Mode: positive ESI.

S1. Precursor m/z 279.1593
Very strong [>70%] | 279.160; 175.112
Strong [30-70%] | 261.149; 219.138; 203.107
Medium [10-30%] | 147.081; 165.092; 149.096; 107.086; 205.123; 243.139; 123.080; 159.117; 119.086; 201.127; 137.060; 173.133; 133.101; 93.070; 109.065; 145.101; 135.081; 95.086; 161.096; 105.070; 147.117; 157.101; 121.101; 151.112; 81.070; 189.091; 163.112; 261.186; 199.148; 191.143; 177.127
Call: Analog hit: artemisinin | CC1CCC2C(C)C(=O)OC3OC4(C)CCC1C32OO4 | [M+H-H2O]+ | delta +14.0157 | +CH2. Ion formula C16H23O4+. Treat the relationship as a lead only. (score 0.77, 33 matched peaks). Observed at 7.4 min.
Assigned peaks: 279.160: precursor; 261.149: C16H21O3+ (loss of H2O); 243.139: C16H19O2+ (loss of 2 H2O); 219.138: C14H19O2+ (loss of C2H4O2); 205.123: C13H17O2+ (loss of C3H6O2); 203.107: C13H15O2+ (loss of C3H8O2); 201.127: C14H17O+ (loss of C2H6O3); 191.143: C13H19O+ (loss of C3H4O3); 189.091: C12H13O2+ (loss of C4H10O2); 177.127: C12H17O+; 175.112: C12H15O+; 173.133: C13H17+; 165.092: C10H13O2+; 163.112: C11H15O+; 161.096: C11H13O+; 159.117: C12H15+; 157.101: C12H13+; 149.096: C10H13O+; 147.117: C11H15+; 147.081: C10H11O+; 145.101: C11H13+; 135.081: C9H11O+; 133.101: C10H13+; 123.080: C8H11O+; 121.101: C9H13+; 119.086: C9H11+; 109.065: C7H9O+; 107.086: C8H11+; 105.070: C8H9+; 95.086: C7H11+; 93.070: C7H9+; 81.070: C6H9+

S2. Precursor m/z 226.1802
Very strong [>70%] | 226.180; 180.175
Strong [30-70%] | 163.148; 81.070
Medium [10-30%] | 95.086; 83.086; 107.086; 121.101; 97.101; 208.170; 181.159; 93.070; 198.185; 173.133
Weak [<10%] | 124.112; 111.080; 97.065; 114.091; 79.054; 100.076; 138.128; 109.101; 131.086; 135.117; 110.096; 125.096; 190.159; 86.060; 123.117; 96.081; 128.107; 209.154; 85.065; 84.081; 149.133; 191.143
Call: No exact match. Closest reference: Brassylic acid, O=C(O)CCCCCCCCCCCC(=O)O ([M+H-H2O]+ 227.1642), shifted by -0.9840 (+HN -O). Ion formula C13H24NO2+. Suggests O replaced by NH (such as acid to amide). The formula is firmer than the structure. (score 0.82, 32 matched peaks). Observed at 7.4 min.
Assigned peaks: 226.180: precursor; 209.154: C13H21O2+ (loss of NH3); 208.170: C13H22NO+ (loss of H2O); 191.143: C13H19O+ (loss of H2O + NH3); 190.159: C13H20N+ (loss of 2 H2O); 181.159: C12H21O+ (loss of CH3NO); 180.175: C12H22N+ (loss of CH2O2); 173.133: C13H17+ (loss of 2 H2O + NH3); 163.148: C12H19+ (loss of CH5NO2); 149.133: C11H17+ (loss of C2H7NO2); 138.128: C9H16N+ (loss of C4H8O2); 135.117: C10H15+ (loss of C3H9NO2); 131.086: C10H11+ (loss of C3H13NO2); 128.107: C7H14NO+ (loss of C6H10O); 125.096: C8H13O+; 124.112: C8H14N+; 123.117: C9H15+; 121.101: C9H13+; 114.091: C6H12NO+; 111.080: C7H11O+; 110.096: C7H12N+; 109.101: C8H13+; 107.086: C8H11+; 100.076: C5H10NO+; 97.101: C7H13+; 97.065: C6H9O+; 96.081: C6H10N+; 95.086: C7H11+; 93.070: C7H9+; 85.065: C5H9O+; 84.081: C5H10N+; 83.086: C6H11+; 81.070: C6H9+; 79.054: C6H7+

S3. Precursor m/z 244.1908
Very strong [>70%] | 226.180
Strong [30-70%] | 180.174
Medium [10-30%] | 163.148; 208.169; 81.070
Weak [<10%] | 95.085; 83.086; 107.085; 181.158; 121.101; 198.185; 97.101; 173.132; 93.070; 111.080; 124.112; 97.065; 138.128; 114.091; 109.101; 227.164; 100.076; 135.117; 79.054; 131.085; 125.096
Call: C13H26NO3+; most likely C13H25NO3 as [M+H]+. No structure assigned. Class: Fatty Acyls. Observed at 7.4 min.
Assigned peaks: 226.180: C13H24NO2+ (loss of H2O); 208.169: C13H22NO+ (loss of 2 H2O); 198.185: C12H24NO+ (loss of CH2O2); 181.158: C12H21O+ (loss of CH5NO2); 180.174: C12H22N+ (loss of CH2O2 + H2O); 173.132: C13H17+ (loss of H9NO3); 163.148: C12H19+ (loss of CH7NO3); 121.101: C9H13+; 107.085: C8H11+; 97.101: C7H13+; 95.085: C7H11+; 93.070: C7H9+; 83.086: C6H11+; 81.070: C6H9+
Ranked candidates for C13H25NO3 [M+H]+: 13-amino-13-oxotridecanoic acid, NC(=O)CCCCCCCCCCCC(=O)O (in silico) (21%); other (79%)

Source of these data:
Source given for the study: environmental samples
MS platform: Q Exactive
Study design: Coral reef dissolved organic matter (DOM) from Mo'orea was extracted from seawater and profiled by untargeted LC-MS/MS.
Setting: coral reef, Mo'orea
Material: seawater DOM (PPL extract)
Method: Q Exactive LC-MS/MS, PPL extract
Study: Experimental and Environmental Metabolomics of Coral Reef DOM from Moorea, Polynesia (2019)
